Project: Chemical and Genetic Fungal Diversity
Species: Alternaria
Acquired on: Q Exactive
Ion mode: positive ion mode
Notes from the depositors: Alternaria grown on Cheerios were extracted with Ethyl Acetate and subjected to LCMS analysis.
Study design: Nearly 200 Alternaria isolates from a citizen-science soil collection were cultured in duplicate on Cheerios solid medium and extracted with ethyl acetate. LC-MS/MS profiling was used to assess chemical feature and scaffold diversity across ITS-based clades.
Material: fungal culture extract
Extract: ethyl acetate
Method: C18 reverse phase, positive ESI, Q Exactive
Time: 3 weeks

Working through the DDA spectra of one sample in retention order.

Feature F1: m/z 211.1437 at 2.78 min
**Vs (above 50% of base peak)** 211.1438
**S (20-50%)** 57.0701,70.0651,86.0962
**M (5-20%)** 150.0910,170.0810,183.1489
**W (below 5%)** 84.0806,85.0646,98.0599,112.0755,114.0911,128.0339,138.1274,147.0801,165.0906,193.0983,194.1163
Composition C11H19N2O2+; not identified further. (p = 1.00).
Peak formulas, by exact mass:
  211.1438 = C11H19N2O2+ (precursor)
  194.1163 = C11H16NO2+ loss of NH3
  183.1489 = C10H19N2O+ loss of CO
  165.0906 = C10H13O2+ loss of CH6N2
  150.0910 = C9H12NO+ loss of C2H7NO
  147.0801 = C10H11O+ loss of CH8N2O
  138.1274 = C9H16N+ loss of C2H3NO2
  114.0911 = C6H12NO+ loss of C5H7NO
  112.0755 = C6H10NO+ loss of C5H9NO
  98.0599 = C5H8NO+ loss of C6H11NO
  86.0962 = C5H12N+ loss of C6H7NO2
  85.0646 = C5H9O+ loss of C6H10N2O
  84.0806 = C5H10N+ loss of C6H9NO2
  70.0651 = C4H8N+ loss of C7H11NO2
  57.0701 = C4H9+ loss of C7H10N2O2

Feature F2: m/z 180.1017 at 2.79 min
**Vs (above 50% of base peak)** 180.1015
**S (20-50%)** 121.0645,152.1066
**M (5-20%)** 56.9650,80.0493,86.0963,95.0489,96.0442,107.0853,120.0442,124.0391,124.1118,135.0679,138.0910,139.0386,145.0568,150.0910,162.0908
Composition C10H14NO2+; not identified further. (p = 0.98).
Peak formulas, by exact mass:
  180.1015 = C10H14NO2+ (precursor)
  162.0908 = C10H12NO+ loss of H2O
  152.1066 = C9H14NO+ loss of CO
  150.0910 = C9H12NO+ loss of CH2O
  138.0910 = C8H12NO+ loss of C2H2O
  135.0679 = C8H9NO+•
  124.1118 = C8H14N+ loss of C2O2
  124.0391 = C6H6NO2+ loss of C4H8
  121.0645 = C8H9O+ loss of C2H5NO
  120.0442 = C7H6NO+ loss of C3H8O
  107.0853 = C8H11+ loss of C2H3NO2
  96.0442 = C5H6NO+ loss of C5H8O
  95.0489 = C6H7O+ loss of C4H7NO
  80.0493 = C5H6N+ loss of C5H8O2

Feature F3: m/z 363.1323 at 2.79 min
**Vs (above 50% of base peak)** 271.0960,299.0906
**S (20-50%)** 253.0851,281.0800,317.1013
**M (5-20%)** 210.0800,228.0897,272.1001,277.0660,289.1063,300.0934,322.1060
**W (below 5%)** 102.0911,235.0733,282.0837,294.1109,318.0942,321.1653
No annotation.

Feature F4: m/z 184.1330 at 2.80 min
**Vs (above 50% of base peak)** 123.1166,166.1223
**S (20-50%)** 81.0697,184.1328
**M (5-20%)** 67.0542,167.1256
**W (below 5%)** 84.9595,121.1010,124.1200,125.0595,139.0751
Composition C10H18NO2+; not identified further. (p = 1.00).
Peak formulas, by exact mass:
  184.1328 = C10H18NO2+ (precursor)
  166.1223 = C10H16NO+ loss of H2O
  139.0751 = C8H11O2+ loss of C2H7N
  123.1166 = C9H15+ loss of CH3NO2
  81.0697 = C6H9+ loss of C4H9NO2
  67.0542 = C5H7+ loss of C5H11NO2

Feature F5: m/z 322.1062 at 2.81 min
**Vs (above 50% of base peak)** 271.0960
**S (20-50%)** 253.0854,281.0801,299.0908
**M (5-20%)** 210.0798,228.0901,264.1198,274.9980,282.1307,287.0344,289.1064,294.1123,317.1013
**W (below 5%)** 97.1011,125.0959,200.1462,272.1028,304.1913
No confident match or formula.

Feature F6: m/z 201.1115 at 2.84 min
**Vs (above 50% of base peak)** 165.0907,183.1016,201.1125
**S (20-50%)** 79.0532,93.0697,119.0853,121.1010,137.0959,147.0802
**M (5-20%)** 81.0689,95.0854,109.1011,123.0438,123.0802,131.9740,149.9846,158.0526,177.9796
Composition C10H17O4+; not identified further. (p = 1.00).
Peak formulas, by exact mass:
  201.1125 = C10H17O4+ (precursor)
  183.1016 = C10H15O3+ loss of H2O
  165.0907 = C10H13O2+ loss of 2 H2O
  147.0802 = C10H11O+ loss of 3 H2O
  137.0959 = C9H13O+ loss of CH2O2 + H2O
  123.0802 = C8H11O+ loss of C2H6O3
  123.0438 = C7H7O2+ loss of C3H10O2
  119.0853 = C9H11+ loss of CH6O4
  109.1011 = C8H13+ loss of C2H4O4
  95.0854 = C7H11+ loss of C3H6O4
  93.0697 = C7H9+ loss of C3H8O4
  81.0689 = C6H9+ loss of C4H8O4
  79.0532 = C6H7+ loss of C4H10O4

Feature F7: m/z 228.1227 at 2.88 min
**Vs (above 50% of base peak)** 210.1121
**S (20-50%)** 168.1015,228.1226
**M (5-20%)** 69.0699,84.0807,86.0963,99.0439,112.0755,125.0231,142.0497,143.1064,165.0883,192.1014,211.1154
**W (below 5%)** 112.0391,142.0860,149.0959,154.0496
C11H18NO4+; most likely C11H17NO4 as [M+H]+. No structure assigned. (p = 0.81).
Peak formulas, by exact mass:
  228.1226 = C11H18NO4+ (precursor)
  210.1121 = C11H16NO3+ loss of H2O
  192.1014 = C11H14NO2+ loss of 2 H2O
  168.1015 = C9H14NO2+ loss of C2H4O2
  154.0496 = C7H8NO3+ loss of C4H10O
  149.0959 = C10H13O+ loss of CH5NO3
  143.1064 = C8H15O2+ loss of C3H3NO2
  142.0860 = C7H12NO2+ loss of C4H6O2
  142.0497 = C6H8NO3+ loss of C5H10O
  125.0231 = C6H5O3+ loss of C5H13NO
  112.0755 = C6H10NO+ loss of C5H8O3
  112.0391 = C5H6NO2+ loss of C6H12O2
  99.0439 = C5H7O2+ loss of C6H11NO2
  86.0963 = C5H12N+ loss of C6H6O4
  84.0807 = C5H10N+ loss of C6H8O4
  69.0699 = C5H9+ loss of C6H9NO4

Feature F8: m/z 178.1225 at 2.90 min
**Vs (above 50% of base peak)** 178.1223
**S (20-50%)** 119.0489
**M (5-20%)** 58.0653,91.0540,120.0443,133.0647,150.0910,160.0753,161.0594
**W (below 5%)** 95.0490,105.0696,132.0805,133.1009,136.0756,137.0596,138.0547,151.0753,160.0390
Composition C11H16NO+; not identified further. (p = 0.96).
Peak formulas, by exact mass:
  178.1223 = C11H16NO+ (precursor)
  150.0910 = C9H12NO+ loss of C2H4
  136.0756 = C8H10NO+ loss of C3H6
  133.0647 = C9H9O+ loss of C2H7N
  132.0805 = C9H10N+ loss of C2H6O
  120.0443 = C7H6NO+ loss of C4H10
  119.0489 = C8H7O+ loss of C3H9N
  105.0696 = C8H9+ loss of C3H7NO
  95.0490 = C6H7O+ loss of C5H9N
  91.0540 = C7H7+ loss of C4H9NO
  58.0653 = C3H8N+ loss of C8H8O
Possible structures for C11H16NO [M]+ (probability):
  (2-formylphenyl)methyl-trimethylazanium, C[N+](C)(C)Cc1ccccc1C=O 25%
  trimethyl(phenacyl)azanium, C[N+](C)(C)CC(=O)c1ccccc1 4%
  (3-formylphenyl)methyl-trimethylazanium, C[N+](C)(C)Cc1cccc(C=O)c1 3%
  other 68%

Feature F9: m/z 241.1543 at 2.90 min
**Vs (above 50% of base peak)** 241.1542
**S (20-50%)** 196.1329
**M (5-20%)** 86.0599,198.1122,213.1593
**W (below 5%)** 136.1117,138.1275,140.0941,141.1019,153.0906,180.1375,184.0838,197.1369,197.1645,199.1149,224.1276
Composition C12H21N2O3+; not identified further. (p = 0.98).
Peak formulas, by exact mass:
  241.1542 = C12H21N2O3+ (precursor)
  224.1276 = C12H18NO3+ loss of NH3
  213.1593 = C11H21N2O2+ loss of CO
  198.1122 = C10H16NO3+ loss of C2H5N
  197.1645 = C11H21N2O+ loss of CO2
  196.1329 = C11H18NO2+ loss of CH3NO
  184.0838 = C8H12N2O3+•
  141.1019 = C7H13N2O+ loss of C5H8O2
  138.1275 = C9H16N+ loss of C3H5NO3
  86.0599 = C4H8NO+ loss of C8H13NO2

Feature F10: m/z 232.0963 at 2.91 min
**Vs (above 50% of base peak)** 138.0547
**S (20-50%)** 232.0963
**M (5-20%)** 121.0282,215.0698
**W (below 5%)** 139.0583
Composition C13H14NO3+; not identified further. (p = 0.99).
Peak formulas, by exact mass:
  232.0963 = C13H14NO3+ (precursor)
  215.0698 = C13H11O3+ loss of NH3
  138.0547 = C7H8NO2+ loss of C6H6O
  121.0282 = C7H5O2+ loss of C6H9NO

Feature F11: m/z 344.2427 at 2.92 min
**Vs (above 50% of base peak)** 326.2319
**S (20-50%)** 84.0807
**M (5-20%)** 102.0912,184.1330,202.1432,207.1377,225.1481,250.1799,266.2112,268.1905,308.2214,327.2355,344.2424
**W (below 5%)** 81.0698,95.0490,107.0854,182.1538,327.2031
C18H34NO5+; most likely C18H33NO5 as [M+H]+. No structure assigned. (p = 0.96).
Peak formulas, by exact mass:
  344.2424 = C18H34NO5+ (precursor)
  326.2319 = C18H32NO4+ loss of H2O
  308.2214 = C18H30NO3+ loss of 2 H2O
  268.1905 = C15H26NO3+ loss of C3H8O2
  266.2112 = C16H28NO2+ loss of C2H6O3
  250.1799 = C15H24NO2+ loss of C3H10O3
  225.1481 = C13H21O3+ loss of C5H13NO2
  202.1432 = C10H20NO3+ loss of C8H14O2
  184.1330 = C10H18NO2+ loss of C8H16O3
  102.0912 = C5H12NO+
  95.0490 = C6H7O+
  84.0807 = C5H10N+

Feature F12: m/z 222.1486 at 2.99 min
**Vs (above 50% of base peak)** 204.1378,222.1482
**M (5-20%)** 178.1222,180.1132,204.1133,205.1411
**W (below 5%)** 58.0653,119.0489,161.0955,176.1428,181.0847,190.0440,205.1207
Composition C13H20NO2+; not identified further. (p = 0.99).
Peak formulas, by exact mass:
  222.1482 = C13H20NO2+ (precursor)
  204.1378 = C13H18NO+ loss of H2O
  204.1133 = C13H16O2+•
  178.1222 = C11H16NO+ loss of C2H4O
  161.0955 = C11H13O+ loss of C2H7NO
  119.0489 = C8H7O+ loss of C5H13NO
  58.0653 = C3H8N+ loss of C10H12O2

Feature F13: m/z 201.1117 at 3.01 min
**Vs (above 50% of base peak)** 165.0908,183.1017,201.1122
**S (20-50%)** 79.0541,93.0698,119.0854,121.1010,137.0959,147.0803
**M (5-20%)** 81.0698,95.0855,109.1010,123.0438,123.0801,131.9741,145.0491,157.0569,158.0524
Composition C10H17O4+; not identified further. (p = 1.00).
Peak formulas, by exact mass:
  201.1122 = C10H17O4+ (precursor)
  183.1017 = C10H15O3+ loss of H2O
  165.0908 = C10H13O2+ loss of 2 H2O
  147.0803 = C10H11O+ loss of 3 H2O
  145.0491 = C6H9O4+ loss of C4H8
  137.0959 = C9H13O+ loss of CH2O2 + H2O
  123.0801 = C8H11O+ loss of C2H6O3
  123.0438 = C7H7O2+ loss of C3H10O2
  119.0854 = C9H11+ loss of CH6O4
  109.1010 = C8H13+ loss of C2H4O4
  95.0855 = C7H11+ loss of C3H6O4
  93.0698 = C7H9+ loss of C3H8O4
  81.0698 = C6H9+ loss of C4H8O4
  79.0541 = C6H7+ loss of C4H10O4

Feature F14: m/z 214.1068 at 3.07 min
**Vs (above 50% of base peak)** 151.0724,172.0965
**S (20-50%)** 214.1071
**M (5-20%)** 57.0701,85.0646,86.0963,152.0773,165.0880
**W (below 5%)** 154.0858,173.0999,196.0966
Composition C10H16NO4+; not identified further. (p = 1.00).
Peak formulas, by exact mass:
  214.1071 = C10H16NO4+ (precursor)
  172.0965 = C8H14NO3+ loss of C2H2O
  86.0963 = C5H12N+ loss of C5H4O4
  85.0646 = C5H9O+ loss of C5H7NO3
  57.0701 = C4H9+ loss of C6H7NO4

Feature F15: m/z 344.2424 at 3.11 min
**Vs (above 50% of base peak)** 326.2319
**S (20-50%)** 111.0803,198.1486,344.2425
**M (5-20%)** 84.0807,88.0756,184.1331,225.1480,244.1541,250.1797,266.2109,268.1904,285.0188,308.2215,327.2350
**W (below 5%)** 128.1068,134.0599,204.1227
C18H34NO5+; most likely C18H33NO5 as [M+H]+. No structure assigned. (p = 0.92).
Peak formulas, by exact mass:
  344.2425 = C18H34NO5+ (precursor)
  326.2319 = C18H32NO4+ loss of H2O
  308.2215 = C18H30NO3+ loss of 2 H2O
  268.1904 = C15H26NO3+ loss of C3H8O2
  266.2109 = C16H28NO2+ loss of C2H6O3
  250.1797 = C15H24NO2+ loss of C3H10O3
  244.1541 = C12H22NO4+ loss of C6H12O
  225.1480 = C13H21O3+ loss of C5H13NO2
  204.1227 = C9H18NO4+ loss of C9H16O
  198.1486 = C11H20NO2+ loss of C7H14O3
  184.1331 = C10H18NO2+ loss of C8H16O3
  134.0599 = C8H8NO+
  128.1068 = C7H14NO+
  111.0803 = C7H11O+
  88.0756 = C4H10NO+
  84.0807 = C5H10N+

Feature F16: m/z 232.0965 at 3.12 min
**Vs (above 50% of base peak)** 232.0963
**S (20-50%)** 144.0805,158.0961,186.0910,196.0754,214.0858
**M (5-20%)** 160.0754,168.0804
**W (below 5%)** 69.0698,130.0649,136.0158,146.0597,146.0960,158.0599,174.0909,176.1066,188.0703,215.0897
Composition C13H14NO3+; not identified further. (p = 0.99).
Peak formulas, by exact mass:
  232.0963 = C13H14NO3+ (precursor)
  214.0858 = C13H12NO2+ loss of H2O
  196.0754 = C13H10NO+ loss of 2 H2O
  188.0703 = C11H10NO2+ loss of C2H4O
  186.0910 = C12H12NO+ loss of CH2O2
  176.1066 = C11H14NO+ loss of C2O2
  174.0909 = C11H12NO+ loss of C2H2O2
  168.0804 = C12H10N+ loss of CH2O2 + H2O
  160.0754 = C10H10NO+ loss of C3H4O2
  158.0961 = C11H12N+ loss of C2H2O3
  158.0599 = C10H8NO+ loss of C3H6O2
  146.0960 = C10H12N+ loss of C3H2O3
  146.0597 = C9H8NO+ loss of C4H6O2
  144.0805 = C10H10N+ loss of C3H4O3
  130.0649 = C9H8N+ loss of C4H6O3
  69.0698 = C5H9+ loss of C8H5NO3

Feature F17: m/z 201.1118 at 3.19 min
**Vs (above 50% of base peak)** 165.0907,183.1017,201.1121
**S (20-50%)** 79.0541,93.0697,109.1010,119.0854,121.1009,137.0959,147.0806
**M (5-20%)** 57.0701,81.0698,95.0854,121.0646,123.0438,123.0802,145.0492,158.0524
Composition C10H17O4+; not identified further. (p = 1.00).
Peak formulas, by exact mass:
  201.1121 = C10H17O4+ (precursor)
  183.1017 = C10H15O3+ loss of H2O
  165.0907 = C10H13O2+ loss of 2 H2O
  147.0806 = C10H11O+ loss of 3 H2O
  145.0492 = C6H9O4+ loss of C4H8
  137.0959 = C9H13O+ loss of CH2O2 + H2O
  123.0802 = C8H11O+ loss of C2H6O3
  123.0438 = C7H7O2+ loss of C3H10O2
  121.0646 = C8H9O+ loss of C2H8O3
  119.0854 = C9H11+ loss of CH6O4
  109.1010 = C8H13+ loss of C2H4O4
  95.0854 = C7H11+ loss of C3H6O4
  93.0697 = C7H9+ loss of C3H8O4
  81.0698 = C6H9+ loss of C4H8O4
  79.0541 = C6H7+ loss of C4H10O4
  57.0701 = C4H9+ loss of C6H8O4

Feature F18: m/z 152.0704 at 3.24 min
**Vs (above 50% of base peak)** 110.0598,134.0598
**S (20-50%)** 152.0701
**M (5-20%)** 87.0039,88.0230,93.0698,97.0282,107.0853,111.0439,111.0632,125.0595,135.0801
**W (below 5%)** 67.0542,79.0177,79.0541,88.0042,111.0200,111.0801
Composition C8H10NO2+; not identified further. (p = 1.00).
Peak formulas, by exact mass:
  152.0701 = C8H10NO2+ (precursor)
  134.0598 = C8H8NO+ loss of H2O
  125.0595 = C7H9O2+ loss of HCN
  111.0439 = C6H7O2+ loss of C2H3N
  110.0598 = C6H8NO+ loss of C2H2O
  97.0282 = C5H5O2+ loss of C3H5N
  93.0698 = C7H9+ loss of CHNO2
  67.0542 = C5H7+ loss of C3H3NO2

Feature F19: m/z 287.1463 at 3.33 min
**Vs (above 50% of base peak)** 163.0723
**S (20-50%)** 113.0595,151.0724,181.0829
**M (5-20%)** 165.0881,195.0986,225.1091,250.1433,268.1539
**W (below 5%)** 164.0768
Unknown.

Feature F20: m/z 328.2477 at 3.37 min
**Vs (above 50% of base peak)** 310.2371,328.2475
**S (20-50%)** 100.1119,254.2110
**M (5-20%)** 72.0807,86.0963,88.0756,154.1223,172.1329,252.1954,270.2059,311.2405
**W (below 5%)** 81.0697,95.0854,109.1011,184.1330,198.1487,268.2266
Composition C18H34NO4+; not identified further. (p = 0.97).
Peak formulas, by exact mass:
  328.2475 = C18H34NO4+ (precursor)
  310.2371 = C18H32NO3+ loss of H2O
  270.2059 = C15H28NO3+ loss of C3H6O
  268.2266 = C16H30NO2+ loss of C2H4O2
  254.2110 = C15H28NO2+ loss of C3H6O2
  252.1954 = C15H26NO2+ loss of C3H8O2
  198.1487 = C11H20NO2+ loss of C7H14O2
  184.1330 = C10H18NO2+ loss of C8H16O2
  172.1329 = C9H18NO2+ loss of C9H16O2
  154.1223 = C9H16NO+ loss of C9H18O3
  109.1011 = C8H13+
  100.1119 = C6H14N+
  95.0854 = C7H11+
  88.0756 = C4H10NO+
  86.0963 = C5H12N+
  81.0697 = C6H9+
  72.0807 = C4H10N+

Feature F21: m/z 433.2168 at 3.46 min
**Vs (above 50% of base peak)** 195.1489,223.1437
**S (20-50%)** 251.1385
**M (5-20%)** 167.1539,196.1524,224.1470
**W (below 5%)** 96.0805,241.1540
No confident match or formula.

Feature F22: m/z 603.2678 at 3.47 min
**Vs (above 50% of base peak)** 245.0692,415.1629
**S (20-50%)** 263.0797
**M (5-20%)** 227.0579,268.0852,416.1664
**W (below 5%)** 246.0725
No annotation.

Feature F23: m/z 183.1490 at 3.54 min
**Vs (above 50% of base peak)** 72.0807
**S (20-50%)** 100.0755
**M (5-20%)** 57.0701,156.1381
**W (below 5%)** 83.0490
Composition C10H19N2O+; not identified further. (p = 1.00).
Peak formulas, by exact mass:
  156.1381 = C9H18NO+ loss of HCN
  100.0755 = C5H10NO+ loss of C5H9N
  83.0490 = C5H7O+ loss of C5H12N2
  72.0807 = C4H10N+ loss of C6H9NO
  57.0701 = C4H9+ loss of C6H10N2O

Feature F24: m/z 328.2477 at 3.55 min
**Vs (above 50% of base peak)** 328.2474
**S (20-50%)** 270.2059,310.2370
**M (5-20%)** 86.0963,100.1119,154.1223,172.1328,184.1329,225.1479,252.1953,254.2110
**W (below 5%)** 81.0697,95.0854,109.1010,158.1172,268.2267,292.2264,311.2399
Composition C18H34NO4+; not identified further. (p = 0.97).
Peak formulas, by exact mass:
  328.2474 = C18H34NO4+ (precursor)
  310.2370 = C18H32NO3+ loss of H2O
  292.2264 = C18H30NO2+ loss of 2 H2O
  270.2059 = C15H28NO3+ loss of C3H6O
  268.2267 = C16H30NO2+ loss of C2H4O2
  254.2110 = C15H28NO2+ loss of C3H6O2
  252.1953 = C15H26NO2+ loss of C3H8O2
  225.1479 = C13H21O3+ loss of C5H13NO
  184.1329 = C10H18NO2+ loss of C8H16O2
  172.1328 = C9H18NO2+ loss of C9H16O2
  158.1172 = C8H16NO2+ loss of C10H18O2
  154.1223 = C9H16NO+ loss of C9H18O3
  109.1010 = C8H13+
  100.1119 = C6H14N+
  95.0854 = C7H11+
  86.0963 = C5H12N+
  81.0697 = C6H9+

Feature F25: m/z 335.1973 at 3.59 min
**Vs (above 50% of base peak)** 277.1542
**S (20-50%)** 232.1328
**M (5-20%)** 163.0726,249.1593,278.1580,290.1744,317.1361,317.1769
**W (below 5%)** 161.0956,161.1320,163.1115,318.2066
Not annotated.

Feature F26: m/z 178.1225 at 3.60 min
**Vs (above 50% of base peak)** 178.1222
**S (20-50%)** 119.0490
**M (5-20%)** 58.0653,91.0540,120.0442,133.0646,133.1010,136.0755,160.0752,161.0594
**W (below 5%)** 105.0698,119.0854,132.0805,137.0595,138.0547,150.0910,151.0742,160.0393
Composition C11H16NO+; not identified further. (p = 0.96).
Peak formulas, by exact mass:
  178.1222 = C11H16NO+ (precursor)
  150.0910 = C9H12NO+ loss of C2H4
  136.0755 = C8H10NO+ loss of C3H6
  133.0646 = C9H9O+ loss of C2H7N
  132.0805 = C9H10N+ loss of C2H6O
  120.0442 = C7H6NO+ loss of C4H10
  119.0854 = C9H11+ loss of C2H5NO
  119.0490 = C8H7O+ loss of C3H9N
  105.0698 = C8H9+ loss of C3H7NO
  91.0540 = C7H7+ loss of C4H9NO
  58.0653 = C3H8N+ loss of C8H8O
Possible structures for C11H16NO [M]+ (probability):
  (2-formylphenyl)methyl-trimethylazanium, C[N+](C)(C)Cc1ccccc1C=O 13%
  trimethyl(phenacyl)azanium, C[N+](C)(C)CC(=O)c1ccccc1 4%
  (3-formylphenyl)methyl-trimethylazanium, C[N+](C)(C)Cc1cccc(C=O)c1 3%
  other 80%

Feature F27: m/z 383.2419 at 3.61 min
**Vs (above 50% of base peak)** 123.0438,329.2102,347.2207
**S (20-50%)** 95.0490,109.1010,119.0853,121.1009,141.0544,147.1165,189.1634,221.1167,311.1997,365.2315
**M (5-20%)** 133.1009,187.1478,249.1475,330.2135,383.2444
Composition C21H35O6+; not identified further. (p = 1.00).
Peak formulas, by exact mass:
  383.2444 = C21H35O6+ (precursor)
  365.2315 = C21H33O5+ loss of H2O
  347.2207 = C21H31O4+ loss of 2 H2O
  329.2102 = C21H29O3+ loss of 3 H2O
  311.1997 = C21H27O2+ loss of H8O4
  249.1475 = C15H21O3+ loss of C6H14O3
  221.1167 = C13H17O3+ loss of C8H18O3
  189.1634 = C14H21+ loss of C7H14O6
  187.1478 = C14H19+ loss of C7H16O6
  147.1165 = C11H15+
  141.0544 = C7H9O3+
  123.0438 = C7H7O2+
  119.0853 = C9H11+
  109.1010 = C8H13+
  95.0490 = C6H7O+

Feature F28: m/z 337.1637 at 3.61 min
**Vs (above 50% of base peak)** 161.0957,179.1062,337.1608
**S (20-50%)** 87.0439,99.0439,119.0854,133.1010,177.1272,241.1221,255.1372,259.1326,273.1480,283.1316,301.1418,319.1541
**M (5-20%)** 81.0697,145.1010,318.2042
Unassigned.

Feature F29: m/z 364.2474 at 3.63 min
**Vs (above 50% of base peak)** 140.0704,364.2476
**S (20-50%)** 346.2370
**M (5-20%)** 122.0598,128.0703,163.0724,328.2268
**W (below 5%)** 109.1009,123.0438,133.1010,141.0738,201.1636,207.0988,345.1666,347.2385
Composition C21H34NO4+; not identified further. (p = 0.99).
Peak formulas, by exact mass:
  364.2476 = C21H34NO4+ (precursor)
  346.2370 = C21H32NO3+ loss of H2O
  328.2268 = C21H30NO2+ loss of 2 H2O
  140.0704 = C7H10NO2+
  128.0703 = C6H10NO2+
  122.0598 = C7H8NO+
